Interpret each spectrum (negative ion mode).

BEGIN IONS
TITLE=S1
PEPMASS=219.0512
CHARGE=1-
59.0133 22 C2H3O2-
71.0135 29 C3H3O2-
72.9928 37 C2HO3-
73.0292 54 C3H5O2-
85.0294 43 C4H5O2-
87.0451 29 C4H7O2-
95.0503 40 C6H7O-
113.0612 48 C6H9O2-
139.0405 36 C7H7O3- loss of CH4O4
145.0510 75 C6H9O4- loss of C2H2O3
157.0509 67 C7H9O4- loss of CH2O3
159.0666 56
201.0408 62 C8H9O6- loss of H2O
219.0513 100 C8H11O7- (precursor)
END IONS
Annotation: The ion is C8H11O7-.

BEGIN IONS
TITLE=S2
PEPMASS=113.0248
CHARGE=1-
68.9953 10
69.0342 100 C4H5O- loss of CO2
70.0375 4
71.0134 3
83.0137 4
85.0294 14 C4H5O2- loss of CO
113.0249 11 C5H5O3- (precursor)
END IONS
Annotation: Likely formula C5H6O3 ([M-H]-, ion C5H5O3-).
Chance of each structure for C5H6O3 [M-H]-: Methylsuccinic anhydride, CC1CC(=O)OC1=O: 12% | CC1OC(=O)C=C1O: 3% | not listed: 85%

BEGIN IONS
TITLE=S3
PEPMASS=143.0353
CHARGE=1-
59.0133 10 C2H3O2- loss of C4H4O2
69.0342 9 C4H5O- loss of C2H2O3
71.0134 6 C3H3O2- loss of C3H4O2
71.0499 100 C4H7O- loss of C2O3
81.0344 42 C5H5O- loss of CH2O3
85.0294 4 C4H5O2- loss of C2H2O2
87.0087 4
97.0295 8 C5H5O2- loss of CH2O2
99.0453 23 C5H7O2- loss of CO2
101.0246 8 C4H5O3- loss of C2H2O
113.0249 17 C5H5O3- loss of CH2O
115.0404 34 C5H7O3- loss of CO
125.0249 7 C6H5O3- loss of H2O
143.0354 10 C6H7O4- (precursor)
END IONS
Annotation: The ion is C6H7O4-.

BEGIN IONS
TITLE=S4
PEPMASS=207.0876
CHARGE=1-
73.0292 6 C3H5O2-
85.0294 3 C4H5O2-
87.0450 7 C4H7O2-
97.0296 2 C5H5O2-
97.0660 4 C6H9O-
103.9205 3
115.0404 6 C5H7O3- loss of C3H8O3
131.0718 7 C6H11O3- loss of C2H4O3
132.0750 2
141.0561 2 C7H9O3- loss of CH6O3
159.0666 4 C7H11O4- loss of CH4O2
171.0665 2 C8H11O4- loss of 2 H2O
189.0771 24 C8H13O5- loss of H2O
207.0876 100 C8H15O6- (precursor)
END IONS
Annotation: Likely formula C8H16O6 ([M-H]-, ion C8H15O6-).
Chance of each structure for C8H16O6 [M-H]-: O=C(O)C(O)CCC(O)C(O)CCO (in silico): 11% | 4-hydroxy-2,2,3-tris(hydroxymethyl)-3-methylbutanoic acid, CC(CO)(CO)C(CO)(CO)C(=O)O: 4% | not listed: 85%

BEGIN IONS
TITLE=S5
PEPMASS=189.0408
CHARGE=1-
71.0499 70 C4H7O-
72.9928 91 C2HO3-
73.0292 19 C3H5O2-
83.0501 93 C5H7O-
85.0294 11 C4H5O2-
87.0087 24 C3H3O3-
97.0296 43 C5H5O2- loss of C2H4O4
97.0660 24
115.0404 38 C5H7O3- loss of C2H2O3
120.0458 12
127.0404 47 C6H7O3- loss of CH2O3
145.0510 20 C6H9O4- loss of CO2
171.0303 53 C7H7O5- loss of H2O
189.0408 100 C7H9O6- (precursor)
END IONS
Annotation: Likely formula C7H10O6 ([M-H]-, ion C7H9O6-).
Chance of each structure for C7H10O6 [M-H]-: O=C(O)CCC(=O)CC(O)C(=O)O (in silico): 12% | 2-hydroxy-3-(3-hydroxypropylidene)butanedioic acid, O=C(O)C(=CCCO)C(O)C(=O)O: 4% | not listed: 84%

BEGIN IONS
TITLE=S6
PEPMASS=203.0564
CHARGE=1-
71.0499 9 C4H7O-
73.0292 19 C3H5O2-
85.0294 11 C4H5O2-
97.0660 61 C6H9O-
99.0453 8 C5H7O2-
111.0455 97 C6H7O2- loss of C2H4O4
113.0612 8 C6H9O2- loss of C2H2O4
115.0768 10 C6H11O2- loss of C2O4
123.0455 7 C7H7O2- loss of CH4O4
129.0561 7 C6H9O3- loss of C2H2O3
141.0561 29 C7H9O3- loss of CH2O3
159.0666 35 C7H11O4- loss of CO2
185.0458 68 C8H9O5- loss of H2O
203.0565 100 C8H11O6- (precursor)
END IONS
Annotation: The ion is C8H11O6-.

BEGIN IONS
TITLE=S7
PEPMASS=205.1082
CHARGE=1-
73.0292 31 C3H5O2-
83.0501 10 C5H7O-
85.0293 5 C4H5O2-
87.0451 29 C4H7O2-
89.0243 4 C3H5O3-
95.0503 9 C6H7O-
101.0610 6 C5H9O2-
113.0249 4
113.0612 11 C6H9O2- loss of C3H8O3
131.0353 38 C5H7O4- loss of C4H10O
131.0717 100 C6H11O3- loss of C3H6O2
132.0749 6
175.0978 10 C8H15O4- loss of CH2O
205.1083 7 C9H17O5- (precursor)
END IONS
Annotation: The ion is C9H17O5-.

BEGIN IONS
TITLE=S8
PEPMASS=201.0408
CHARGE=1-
59.0133 18 C2H3O2-
71.0135 11 C3H3O2-
83.0137 12 C4H3O2-
83.0501 16 C5H7O-
95.0503 100 C6H7O-
97.0296 12 C5H5O2-
111.0455 13 C6H7O2- loss of C2H2O4
113.0612 38 C6H9O2- loss of C2O4
115.0405 16 C5H7O3- loss of C3H2O3
129.0561 10 C6H9O3- loss of C2O3
139.0404 55 C7H7O3- loss of CH2O3
157.0509 31 C7H9O4- loss of CO2
183.0302 13 C8H7O5- loss of H2O
201.0408 62 C8H9O6- (precursor)
END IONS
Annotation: Likely formula C8H10O6 ([M-H]-, ion C8H9O6-).
Chance of each structure for C8H10O6 [M-H]-: 4,5-dioxooctanedioic acid, O=C(O)CCC(=O)C(=O)CCC(=O)O: 26% | 4-(2-carboxyethyl)-5-oxooxolane-3-carboxylic acid, O=C(O)CCC1C(=O)OCC1C(=O)O: 3% | not listed: 71%

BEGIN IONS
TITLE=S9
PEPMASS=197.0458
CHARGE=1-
81.0344 3
93.0347 4 C6H5O-
107.0505 9 C7H7O- loss of C2H2O4
109.0663 100 C7H9O- loss of C2O4
110.0697 7
111.0456 4
123.0457 4
125.0612 12
135.0457 4
151.0404 9 C8H7O3- loss of CH2O2
153.0561 49 C8H9O3- loss of CO2
154.0595 5
162.8397 8
197.0459 4 C9H9O5- (precursor)
END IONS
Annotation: The ion is C9H9O5-.

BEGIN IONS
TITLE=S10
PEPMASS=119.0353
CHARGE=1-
59.0133 2
71.0135 27 C3H3O2- loss of CH4O2
73.0292 48 C3H5O2- loss of CH2O2
74.0325 2
87.0087 22 C3H3O3- loss of CH4O
89.0244 2 C3H5O3- loss of CH2O
119.0353 100 C4H7O4- (precursor)
END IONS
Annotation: The ion is C4H7O4-.

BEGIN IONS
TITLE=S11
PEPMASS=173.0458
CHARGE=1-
59.0133 43 C2H3O2-
71.0135 22 C3H3O2-
72.9928 16 C2HO3-
73.0292 21 C3H5O2-
81.0344 15 C5H5O- loss of C2H4O4
83.0501 33 C5H7O- loss of C2H2O4
85.0294 49 C4H5O2- loss of C3H4O3
99.0089 55 C4H3O3- loss of C3H6O2
99.0453 19 C5H7O2- loss of C2H2O3
111.0456 100 C6H7O2- loss of CH2O3
115.0405 29 C5H7O3- loss of C2H2O2
129.0561 14 C6H9O3- loss of CO2
155.0354 16 C7H7O4- loss of H2O
173.0458 35 C7H9O5- (precursor)
END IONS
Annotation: The ion is C7H9O5-.

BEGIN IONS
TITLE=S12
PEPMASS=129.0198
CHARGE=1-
57.0340 6 C3H5O- loss of C2O3
59.0133 3
73.0292 2
83.0501 2
85.0294 100 C4H5O2- loss of CO2
86.0327 3
99.0089 5 C4H3O3- loss of CH2O
101.0246 21 C4H5O3- loss of CO
129.0198 28 C5H5O4- (precursor)
END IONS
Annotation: The ion is C5H5O4-. Another ion of the same compound would help confirm this.

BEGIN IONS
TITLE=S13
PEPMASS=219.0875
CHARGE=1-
59.0133 10 C2H3O2-
71.0135 20 C3H3O2-
73.0292 23 C3H5O2-
83.0501 4
85.0294 4 C4H5O2-
97.0295 11 C5H5O2-
101.0246 4
101.0610 9 C5H9O2-
127.0405 7 C6H7O3- loss of C3H8O3
145.0510 100 C6H9O4- loss of C3H6O2
146.0544 6
157.0509 7 C7H9O4- loss of C2H6O2
201.0408 5
219.0876 40 C9H15O6- (precursor)
END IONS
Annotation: The ion is C9H15O6-.

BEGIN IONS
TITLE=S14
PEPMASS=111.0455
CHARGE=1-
55.0183 4
67.0185 5 C4H3O- loss of C2H4O
78.9588 9
81.0344 29 C5H5O- loss of CH2O
83.0501 100 C5H7O- loss of CO
93.0346 10 C6H5O- loss of H2O
95.0139 4
111.0456 40 C6H7O2- (precursor)
END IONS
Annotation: Likely formula C6H8O2 ([M-H]-, ion C6H7O2-).
Chance of each structure for C6H8O2 [M-H]-: 1,2-Cyclohexanedione, O=C1CCCCC1=O: 8% | O=CC=CCC=CO (in silico): 6% | O=CC1=C(O)CCC1: 5% | 5-hydroxy-4-methylpenta-2,4-dienal, CC(C=CC=O)=CO: 4% | not listed: 77%

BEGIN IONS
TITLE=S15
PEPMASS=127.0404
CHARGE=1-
55.0184 6 C3H3O- loss of C3H4O2
71.0134 3
81.0343 3
83.0501 100 C5H7O- loss of CO2
84.0534 5
85.0294 10 C4H5O2- loss of C2H2O
99.0453 6 C5H7O2- loss of CO
109.0298 5 C6H5O2- loss of H2O
127.0405 6 C6H7O3- (precursor)
END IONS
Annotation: The ion is C6H7O3-.

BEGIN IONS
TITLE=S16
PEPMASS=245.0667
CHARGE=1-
72.9928 40 C2HO3-
85.0294 44 C4H5O2-
93.0347 14 C6H5O-
99.0453 59 C5H7O2-
111.0456 45 C6H7O2-
127.0405 57 C6H7O3-
139.0768 19 C8H11O2-
153.0201 15 C7H5O4- loss of C3H8O3
153.0560 20 C8H9O3- loss of C2H4O4
171.0303 44 C7H7O5- loss of C3H6O2
173.0458 37 C7H9O5- loss of C3H4O2
183.0665 20 C9H11O4- loss of CH2O3
227.0566 41 C10H11O6- loss of H2O
245.0668 100 C10H13O7- (precursor)
END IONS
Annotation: The ion is C10H13O7-.

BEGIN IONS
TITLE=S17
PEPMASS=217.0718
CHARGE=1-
71.0135 6 C3H3O2-
72.9928 8 C2HO3-
81.0344 14 C5H5O-
87.0086 5 C3H3O3-
99.0453 100 C5H7O2-
111.0819 18 C7H11O-
125.0612 12
137.0611 8 C8H9O2- loss of CH4O4
143.0353 23 C6H7O4- loss of C3H6O2
155.0717 17 C8H11O3- loss of CH2O3
173.0822 22 C8H13O4- loss of CO2
181.0510 5 C9H9O4- loss of 2 H2O
199.0615 7 C9H11O5- loss of H2O
217.0719 58 C9H13O6- (precursor)
END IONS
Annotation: The ion is C9H13O6-.

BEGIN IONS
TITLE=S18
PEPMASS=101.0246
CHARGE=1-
57.0340 56 C3H5O- loss of CO2
73.0291 21 C3H5O2- loss of CO
101.0246 100 C4H5O3- (precursor)
END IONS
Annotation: Likely formula C4H6O3 ([M-H]-, ion C4H5O3-).
Chance of each structure for C4H6O3 [M-H]-: 2-Oxobutyric acid, CCC(=O)C(=O)O: 47% | Methylmalonic acid semialdehyde, CC(C=O)C(=O)O: 7% | Succinic acid semialdehyde, O=CCCC(=O)O: 7% | not listed: 39%

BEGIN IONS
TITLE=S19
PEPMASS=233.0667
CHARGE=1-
59.0133 16 C2H3O2-
71.0135 21 C3H3O2-
72.9928 18 C2HO3-
85.0294 22 C4H5O2-
87.0451 13 C4H7O2-
111.0457 17 C6H7O2-
115.0405 29 C5H7O3-
123.0456 25 C7H7O2-
127.0769 33 C7H11O2-
159.0302 21 C6H7O5- loss of C3H6O2
171.0665 17 C8H11O4- loss of CH2O3
197.0457 20 C9H9O5- loss of 2 H2O
215.0563 29 C9H11O6- loss of H2O
233.0668 100 C9H13O7- (precursor)
END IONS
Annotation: The ion is C9H13O7-.

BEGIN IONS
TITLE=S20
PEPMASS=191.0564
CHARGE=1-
59.0133 42 C2H3O2-
72.9928 16 C2HO3-
75.0085 75 C2H3O3-
85.0294 18 C4H5O2-
87.0087 9 C3H3O3-
87.0451 12 C4H7O2-
111.0455 19 C6H7O2- loss of CH4O4
115.0404 94 C5H7O3- loss of C2H4O3
120.0458 12
129.0561 59 C6H9O3- loss of CH2O3
146.0544 10
155.0354 18 C7H7O4- loss of 2 H2O
173.0458 46 C7H9O5- loss of H2O
191.0564 100 C7H11O6- (precursor)
END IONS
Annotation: The ion is C7H11O6-.
